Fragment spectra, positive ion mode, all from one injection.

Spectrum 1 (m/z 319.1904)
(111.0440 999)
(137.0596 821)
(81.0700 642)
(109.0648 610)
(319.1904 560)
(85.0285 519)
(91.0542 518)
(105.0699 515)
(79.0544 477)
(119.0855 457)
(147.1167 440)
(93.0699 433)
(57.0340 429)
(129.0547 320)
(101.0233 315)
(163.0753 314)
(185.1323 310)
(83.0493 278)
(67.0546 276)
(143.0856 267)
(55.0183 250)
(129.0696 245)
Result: Composition C19H27O4+; not identified further. Estimated probability 0.99. It comes off at 288 s.
Assigned peaks: 319.1904: C19H27O4+ (precursor); 185.1323: C14H17+ (loss of C5H10O4); 163.0753: C10H11O2+ (loss of C9H16O2); 147.1167: C11H15+ (loss of C8H12O4); 143.0856: C11H11+ (loss of C8H16O4); 137.0596: C8H9O2+ (loss of C11H18O2); 129.0696: C10H9+ (loss of C9H18O4); 129.0547: C6H9O3+ (loss of C13H18O); 119.0855: C9H11+; 111.0440: C6H7O2+; 109.0648: C7H9O+; 105.0699: C8H9+; 101.0233: C4H5O3+; 93.0699: C7H9+; 91.0542: C7H7+; 85.0285: C4H5O2+; 83.0493: C5H7O+; 81.0700: C6H9+; 79.0544: C6H7+; 67.0546: C5H7+; 57.0340: C3H5O+; 55.0183: C3H3O+

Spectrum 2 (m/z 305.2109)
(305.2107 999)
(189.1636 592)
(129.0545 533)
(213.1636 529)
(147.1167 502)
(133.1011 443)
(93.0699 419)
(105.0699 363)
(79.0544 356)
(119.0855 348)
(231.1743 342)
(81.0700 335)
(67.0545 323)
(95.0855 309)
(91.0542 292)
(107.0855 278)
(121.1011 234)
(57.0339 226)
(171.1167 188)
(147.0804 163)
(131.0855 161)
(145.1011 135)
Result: Composition C19H29O3+; not identified further. Estimated probability 0.99. It comes off at 293 s.
Assigned peaks: 305.2107: C19H29O3+ (precursor); 231.1743: C16H23O+ (loss of C3H6O2); 213.1636: C16H21+ (loss of C3H8O3); 189.1636: C14H21+ (loss of C5H8O3); 171.1167: C13H15+ (loss of C6H14O3); 147.1167: C11H15+ (loss of C8H14O3); 147.0804: C10H11O+ (loss of C9H18O2); 145.1011: C11H13+ (loss of C8H16O3); 131.0855: C10H11+ (loss of C9H18O3); 129.0545: C6H9O3+ (loss of C13H20); 119.0855: C9H11+ (loss of C10H18O3); 107.0855: C8H11+ (loss of C11H18O3); 105.0699: C8H9+; 95.0855: C7H11+; 93.0699: C7H9+; 91.0542: C7H7+; 81.0700: C6H9+; 79.0544: C6H7+; 67.0545: C5H7+; 57.0339: C3H5O+

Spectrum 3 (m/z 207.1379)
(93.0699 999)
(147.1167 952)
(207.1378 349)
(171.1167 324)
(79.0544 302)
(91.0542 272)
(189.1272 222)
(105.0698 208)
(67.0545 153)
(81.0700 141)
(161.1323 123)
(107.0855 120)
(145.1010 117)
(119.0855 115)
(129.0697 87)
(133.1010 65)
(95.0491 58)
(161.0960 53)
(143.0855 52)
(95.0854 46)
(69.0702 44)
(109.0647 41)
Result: Composition C13H19O2+; not identified further. Estimated probability 1.00. It comes off at 294 s.
Assigned peaks: 207.1378: C13H19O2+ (precursor); 189.1272: C13H17O+ (loss of H2O); 171.1167: C13H15+ (loss of 2 H2O); 161.1323: C12H17+ (loss of CH2O2); 161.0960: C11H13O+ (loss of C2H6O); 147.1167: C11H15+ (loss of C2H4O2); 145.1010: C11H13+ (loss of C2H6O2); 143.0855: C11H11+ (loss of C2H8O2); 129.0697: C10H9+ (loss of C3H10O2); 119.0855: C9H11+ (loss of C4H8O2); 109.0647: C7H9O+ (loss of C6H10O); 107.0855: C8H11+ (loss of C5H8O2); 105.0698: C8H9+ (loss of C5H10O2); 95.0854: C7H11+ (loss of C6H8O2); 95.0491: C6H7O+ (loss of C7H12O); 93.0699: C7H9+ (loss of C6H10O2); 91.0542: C7H7+ (loss of C6H12O2); 81.0700: C6H9+ (loss of C7H10O2); 79.0544: C6H7+ (loss of C7H12O2); 69.0702: C5H9+ (loss of C8H10O2); 67.0545: C5H7+ (loss of C8H12O2)

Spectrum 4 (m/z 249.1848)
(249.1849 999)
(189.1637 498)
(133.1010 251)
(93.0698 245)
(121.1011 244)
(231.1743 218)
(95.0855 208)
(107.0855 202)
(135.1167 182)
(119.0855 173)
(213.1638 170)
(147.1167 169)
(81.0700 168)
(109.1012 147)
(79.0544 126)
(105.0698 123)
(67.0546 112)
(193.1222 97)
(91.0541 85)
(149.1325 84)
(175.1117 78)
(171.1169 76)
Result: Composition C16H25O2+; not identified further. Estimated probability 1.00. It comes off at 294 s.
Assigned peaks: 249.1849: C16H25O2+ (precursor); 231.1743: C16H23O+ (loss of H2O); 213.1638: C16H21+ (loss of 2 H2O); 193.1222: C12H17O2+ (loss of C4H8); 189.1637: C14H21+ (loss of C2H4O2); 175.1117: C12H15O+ (loss of C4H10O); 171.1169: C13H15+ (loss of C3H10O2); 149.1325: C11H17+ (loss of C5H8O2); 147.1167: C11H15+ (loss of C5H10O2); 119.0855: C9H11+ (loss of C7H14O2); 109.1012: C8H13+ (loss of C8H12O2); 107.0855: C8H11+ (loss of C8H14O2); 105.0698: C8H9+ (loss of C8H16O2); 95.0855: C7H11+ (loss of C9H14O2); 93.0698: C7H9+ (loss of C9H16O2); 91.0541: C7H7+ (loss of C9H18O2); 81.0700: C6H9+ (loss of C10H16O2); 79.0544: C6H7+ (loss of C10H18O2); 67.0546: C5H7+ (loss of C11H18O2)

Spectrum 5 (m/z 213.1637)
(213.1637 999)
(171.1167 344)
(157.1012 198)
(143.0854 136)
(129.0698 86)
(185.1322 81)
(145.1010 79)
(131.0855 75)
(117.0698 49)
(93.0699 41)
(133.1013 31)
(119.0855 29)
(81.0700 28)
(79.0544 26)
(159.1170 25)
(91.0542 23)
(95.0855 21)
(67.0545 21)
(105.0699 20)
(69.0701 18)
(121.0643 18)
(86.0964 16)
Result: Composition C16H21+; not identified further. Estimated probability 1.00. It comes off at 294 s.
Assigned peaks: 213.1637: C16H21+ (precursor); 185.1322: C14H17+ (loss of C2H4); 171.1167: C13H15+ (loss of C3H6); 159.1170: C12H15+ (loss of C4H6); 157.1012: C12H13+ (loss of C4H8); 145.1010: C11H13+ (loss of C5H8); 143.0854: C11H11+ (loss of C5H10); 131.0855: C10H11+ (loss of C6H10); 129.0698: C10H9+ (loss of C6H12); 119.0855: C9H11+ (loss of C7H10); 117.0698: C9H9+ (loss of C7H12); 105.0699: C8H9+ (loss of C8H12); 95.0855: C7H11+ (loss of C9H10); 93.0699: C7H9+ (loss of C9H12); 91.0542: C7H7+ (loss of C9H14); 81.0700: C6H9+ (loss of C10H12); 79.0544: C6H7+ (loss of C10H14); 69.0701: C5H9+ (loss of C11H12); 67.0545: C5H7+ (loss of C11H14)

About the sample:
Source given for the study: environmental samples
MS platform: Q Exactive
Method: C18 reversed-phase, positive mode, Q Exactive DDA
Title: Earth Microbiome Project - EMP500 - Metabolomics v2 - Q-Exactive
